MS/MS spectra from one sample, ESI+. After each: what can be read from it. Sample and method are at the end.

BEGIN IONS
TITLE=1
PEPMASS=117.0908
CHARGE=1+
59.050 100 C3H7O+ loss of C3H6O
72.045 37
73.065 33 C4H9O+ loss of C2H4O
75.026 41
89.060 71 C4H9O2+ loss of C2H4
89.079 39
93.037 13
100.112 28
115.054 23
117.091 44 C6H13O2+ (precursor)
END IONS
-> Composition C6H13O2+; not identified further. Estimated probability 0.96. Retention 7.9 min.

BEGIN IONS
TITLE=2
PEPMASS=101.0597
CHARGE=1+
55.055 100 C4H7+ loss of CH2O2
57.070 7 C4H9+ loss of CO2
59.050 40 C3H7O+ loss of C2H2O
59.061 23
60.045 5
74.060 22
74.097 29
83.050 39 C5H7O+ loss of H2O
93.058 8
101.060 72 C5H9O2+ (precursor)
END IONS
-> Ion C5H9O2+, likely [M+H]+ of C5H8O2; structure open. Estimated probability 0.97. Retention 8.0 min.
Ranked candidates for C5H8O2 [M+H]+: Acetylacetone, CC(=O)CC(C)=O, p=0.35; 4-Oxopentanal, CC(=O)CCC=O, p=0.10; Glutaraldehyde, O=CCCCC=O, p=0.09; not listed, p=0.46

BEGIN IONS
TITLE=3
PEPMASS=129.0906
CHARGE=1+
55.055 64 C4H7+ loss of C3H6O2
59.050 18 C3H7O+ loss of C4H6O
69.070 100 C5H9+ loss of C2H4O2
71.050 61 C4H7O+ loss of C3H6O
73.065 25 C4H9O+ loss of C3H4O
83.086 66 C6H11+ loss of CH2O2
88.076 30
89.060 21
111.080 42 C7H11O+ loss of H2O
129.091 21 C7H13O2+ (precursor)
END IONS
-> Ion C7H13O2+, likely [M+H]+ of C7H12O2; structure open. Estimated probability 0.91. Retention 8.0 min.

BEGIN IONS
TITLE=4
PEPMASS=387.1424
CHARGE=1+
137.059 100 C8H9O2+
145.064 22 C10H9O+
151.039 18 C8H7O3+
167.070 59 C9H11O3+
173.060 27 C11H9O2+
181.049 25 C9H9O4+
203.071 19 C12H11O3+ loss of C9H12O4
205.086 17 C12H13O3+ loss of C9H10O4
233.080 47 C13H13O4+ loss of C8H10O3
316.129 14 C18H20O5+•
END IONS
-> Composition C21H23O7+; not identified further. Estimated probability 1.00. Retention 8.0 min.

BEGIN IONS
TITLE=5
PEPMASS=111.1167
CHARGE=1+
55.018 6
55.055 29 C4H7+ loss of C4H8
67.055 10 C5H7+ loss of C3H8
69.070 100 C5H9+ loss of C3H6
83.049 6
87.004 7
88.005 30
91.055 8
93.070 33
97.010 21
END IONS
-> Composition C8H15+; not identified further. Estimated probability 1.00. Retention 8.0 min.

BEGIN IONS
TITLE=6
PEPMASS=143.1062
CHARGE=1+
55.055 70 C4H7+ loss of C4H8O2
69.070 27 C5H9+ loss of C3H6O2
71.050 23 C4H7O+ loss of C4H8O
83.086 66 C6H11+ loss of C2H4O2
85.065 34 C5H9O+ loss of C3H6O
97.065 26 C6H9O+ loss of C2H6O
97.101 100 C7H13+ loss of CH2O2
107.086 30 C8H11+ loss of 2 H2O
125.096 38 C8H13O+ loss of H2O
143.106 26 C8H15O2+ (precursor)
END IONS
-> Ion C8H15O2+, likely [M+H]+ of C8H14O2; structure open. Estimated probability 0.81. Retention 8.0 min.

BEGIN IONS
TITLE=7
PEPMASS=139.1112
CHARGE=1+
69.070 43 C5H9+ loss of C4H6O
81.070 37 C6H9+ loss of C3H6O
83.050 100 C5H7O+ loss of C4H8
93.070 78 C7H9+ loss of C2H6O
95.086 40 C7H11+ loss of C2H4O
97.065 31 C6H9O+ loss of C3H6
98.962 27
116.972 29
121.101 69 C9H13+ loss of H2O
139.111 81 C9H15O+ (precursor)
END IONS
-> Composition C9H15O+; not identified further. Estimated probability 1.00. Retention 8.0 min.
Ranked candidates for C9H14O [M+H]+: 2,4-Nonadienal, CCCCC=CC=CC=O, p=0.15; Isophorone, CC1=CC(=O)CC(C)(C)C1, p=0.10; CC(C)C1C=CC(=O)CC1, p=0.04; not listed, p=0.71

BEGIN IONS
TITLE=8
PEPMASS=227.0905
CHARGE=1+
109.065 18 C7H9O+ loss of C4H6O4
109.102 15 C8H13+ loss of C3H2O5
114.091 64
128.951 18
149.059 63 C9H9O2+ loss of C2H6O3
153.055 22 C8H9O3+ loss of C3H6O2
163.940 79
167.070 50 C9H11O3+ loss of C2H4O2
177.054 23 C10H9O3+ loss of CH6O2
195.065 100 C10H11O4+ loss of CH4O
END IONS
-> Ion C11H15O5+, likely [M+H]+ of C11H14O5; structure open. Estimated probability 0.97. Retention 8.1 min.

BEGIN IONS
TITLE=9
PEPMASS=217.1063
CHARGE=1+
55.055 11 C4H7+ loss of C6H10O5
69.070 92 C5H9+ loss of C5H8O5
83.050 10 C5H7O+ loss of C5H10O4
89.060 19 C4H9O2+ loss of C6H8O3
111.044 52 C6H7O2+ loss of C4H10O3
111.117 65 C8H15+ loss of C2H2O5
155.070 100 C8H11O3+ loss of C2H6O2
173.080 85 C8H13O4+ loss of C2H4O
198.149 15
217.106 67 C10H17O5+ (precursor)
END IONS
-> Composition C10H17O5+; not identified further. Estimated probability 0.93. Retention 8.1 min.

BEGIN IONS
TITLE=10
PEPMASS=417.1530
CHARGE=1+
149.060 14 C9H9O2+
161.060 12 C10H9O2+
167.070 100 C9H11O3+
173.059 26 C11H9O2+
177.054 20 C10H9O3+
181.049 71 C9H9O4+
191.070 68 C11H11O3+
192.076 13
217.085 41 C13H13O3+
233.081 14 C13H13O4+ loss of C9H12O4
END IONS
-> Composition C22H25O8+; not identified further. Estimated probability 1.00. Retention 8.1 min.

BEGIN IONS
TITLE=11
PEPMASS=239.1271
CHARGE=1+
59.050 43 C3H7O+ loss of C10H12O3
89.060 6 C4H9O2+ loss of C9H10O2
91.054 4 C7H7+ loss of C6H12O4
103.075 18 C5H11O2+ loss of C8H8O2
105.034 100 C7H5O+ loss of C6H14O3
109.101 3
119.086 3
123.080 9 C8H11O+ loss of C5H8O3
149.024 7
163.075 87 C10H11O2+ loss of C3H8O2
END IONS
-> Ion C13H19O4+, likely [M+H]+ of C13H18O4; structure open. Estimated probability 0.98. Retention 8.1 min.
Ranked candidates for C13H18O4 [M+H]+: 2-[2-(2-methoxyethoxy)ethoxy]-1-phenylethanone, COCCOCCOCC(=O)c1ccccc1, p=0.14; 1-(2-hydroxypropoxy)propan-2-yl benzoate, CC(O)COCC(C)OC(=O)c1ccccc1, p=0.09; not listed, p=0.77

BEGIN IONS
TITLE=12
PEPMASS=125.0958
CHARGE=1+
55.055 22 C4H7+ loss of C4H6O
67.055 7 C5H7+ loss of C3H6O
69.034 13 C4H5O+ loss of C4H8
69.070 8 C5H9+ loss of C3H4O
79.055 27 C6H7+ loss of C2H6O
81.070 15 C6H9+ loss of C2H4O
83.050 11 C5H7O+ loss of C3H6
97.065 13 C6H9O+ loss of C2H4
107.086 38 C8H11+ loss of H2O
125.096 100 C8H13O+ (precursor)
END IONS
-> Composition C8H13O+; not identified further. Estimated probability 1.00. Retention 8.1 min.

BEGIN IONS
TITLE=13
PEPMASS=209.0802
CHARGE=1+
55.019 23 C3H3O+ loss of C8H10O3
106.041 17
121.065 50 C8H9O+ loss of C3H4O3
131.049 16 C9H7O+ loss of C2H6O3
145.028 32 C9H5O2+ loss of C2H8O2
149.059 76 C9H9O2+ loss of C2H4O2
177.054 100 C10H9O3+ loss of CH4O
181.085 20
191.070 48 C11H11O3+ loss of H2O
209.080 57 C11H13O4+ (precursor)
END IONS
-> Formula C11H12O4, ion [M+H]+. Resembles Sinapaldehyde (COc1cc(C=CC=O)cc(OC)c1O) but not peak for peak; possibly an isomer. Retention 8.1 min.

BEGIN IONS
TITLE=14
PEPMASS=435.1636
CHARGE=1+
161.059 29 C10H9O2+
167.070 100 C9H11O3+
173.059 54 C11H9O2+
181.049 40 C9H9O4+
191.070 21 C11H11O3+
192.078 26 C11H12O3+•
205.085 63 C12H13O3+
217.085 39 C13H13O3+
233.081 20 C13H13O4+
273.075 21 C15H13O5+ loss of C7H14O4
END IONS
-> Ion C22H27O9+, likely [M+H]+ of C22H26O9; structure open. Estimated probability 0.97. Retention 8.1 min.
Ranked candidates for C22H26O9 [M+H]+: COc1cc(C2OCC3C(c4cc(OC)c(O)c(OC)c4O)OCC23)cc(OC)c1O (in silico), p=0.07; Ciwujiatone, COc1cc(C(=O)C2COC(c3cc(OC)c(O)c(OC)c3)C2CO)cc(OC)c1O, p=0.06; COc1cc(C2OCC3C2COC3(O)c2cc(OC)c(O)c(OC)c2)cc(OC)c1O (in silico), p=0.04; not listed, p=0.83

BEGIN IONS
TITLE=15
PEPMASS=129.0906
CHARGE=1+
55.055 52 C4H7+ loss of C3H6O2
69.070 100 C5H9+ loss of C2H4O2
71.050 47 C4H7O+ loss of C3H6O
73.065 26 C4H9O+ loss of C3H4O
83.086 73 C6H11+ loss of CH2O2
87.004 22
88.076 30
89.060 36
111.080 35 C7H11O+ loss of H2O
113.964 50
END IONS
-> Ion C7H13O2+, likely [M+H]+ of C7H12O2; structure open. Estimated probability 0.89. Retention 8.2 min.

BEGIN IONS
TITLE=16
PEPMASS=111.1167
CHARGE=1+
55.018 6
55.055 23 C4H7+ loss of C4H8
67.055 7 C5H7+ loss of C3H8
69.070 100 C5H9+ loss of C3H6
88.005 29
91.054 7
93.070 27
95.049 6
97.010 24
98.008 8
END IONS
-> Composition C8H15+; not identified further. Estimated probability 1.00. Retention 8.2 min.

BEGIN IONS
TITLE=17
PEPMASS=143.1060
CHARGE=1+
55.055 63 C4H7+ loss of C4H8O2
69.070 29 C5H9+ loss of C3H6O2
71.050 24 C4H7O+ loss of C4H8O
83.086 53 C6H11+ loss of C2H4O2
85.065 38 C5H9O+ loss of C3H6O
97.065 25 C6H9O+ loss of C2H6O
97.101 100 C7H13+ loss of CH2O2
107.086 36 C8H11+ loss of 2 H2O
125.096 35 C8H13O+ loss of H2O
143.106 33 C8H15O2+ (precursor)
END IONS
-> Ion C8H15O2+, likely [M+H]+ of C8H14O2; structure open. Estimated probability 0.81. Retention 8.2 min.

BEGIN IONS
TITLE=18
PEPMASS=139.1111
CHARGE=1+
69.070 47 C5H9+ loss of C4H6O
81.070 30 C6H9+ loss of C3H6O
83.049 100 C5H7O+ loss of C4H8
93.070 60 C7H9+ loss of C2H6O
95.086 30 C7H11+ loss of C2H4O
97.065 28 C6H9O+ loss of C3H6
98.962 22
116.972 35
121.101 53 C9H13+ loss of H2O
139.111 80 C9H15O+ (precursor)
END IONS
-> Composition C9H15O+; not identified further. Estimated probability 1.00. Retention 8.2 min.
Ranked candidates for C9H14O [M+H]+: 2,4-Nonadienal, CCCCC=CC=CC=O, p=0.15; Isophorone, CC1=CC(=O)CC(C)(C)C1, p=0.10; CC(C)C1C=CC(=O)CC1, p=0.04; not listed, p=0.71

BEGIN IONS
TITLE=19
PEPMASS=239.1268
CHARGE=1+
59.050 40 C3H7O+ loss of C10H12O3
89.060 7 C4H9O2+ loss of C9H10O2
91.054 8 C7H7+ loss of C6H12O4
103.076 13 C5H11O2+ loss of C8H8O2
105.034 100 C7H5O+ loss of C6H14O3
121.101 2
123.081 3
149.023 4
149.060 7 C9H9O2+ loss of C4H10O2
163.075 87 C10H11O2+ loss of C3H8O2
END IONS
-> Ion C13H19O4+, likely [M+H]+ of C13H18O4; structure open. Estimated probability 0.98. Retention 8.3 min.
Ranked candidates for C13H18O4 [M+H]+: 2-[2-(2-methoxyethoxy)ethoxy]-1-phenylethanone, COCCOCCOCC(=O)c1ccccc1, p=0.14; 1-(2-hydroxypropoxy)propan-2-yl benzoate, CC(O)COCC(C)OC(=O)c1ccccc1, p=0.09; not listed, p=0.77

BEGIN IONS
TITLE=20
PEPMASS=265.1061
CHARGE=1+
117.070 16 C9H9+ loss of C5H8O5
145.064 58 C10H9O+ loss of C4H8O4
165.091 31 C10H13O2+ loss of C4H4O3
166.098 12 C10H14O2+•
173.059 100 C11H9O2+ loss of C3H8O3
180.077 11 C10H12O3+•
190.062 37 C11H10O3+•
203.070 18 C12H11O3+ loss of C2H6O2
205.085 64 C12H13O3+ loss of C2H4O2
217.085 61 C13H13O3+ loss of CH4O2
END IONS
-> Composition C14H17O5+; not identified further. Estimated probability 1.00. Retention 8.3 min.

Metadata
Organisms in the study include: Bacteria, Fungi
Mass spectrometer: Q Exactive Plus
Material: building material coupon swab
Setting: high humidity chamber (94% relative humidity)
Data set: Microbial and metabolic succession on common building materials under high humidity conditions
Tags: metabolomics, built environment
MassIVE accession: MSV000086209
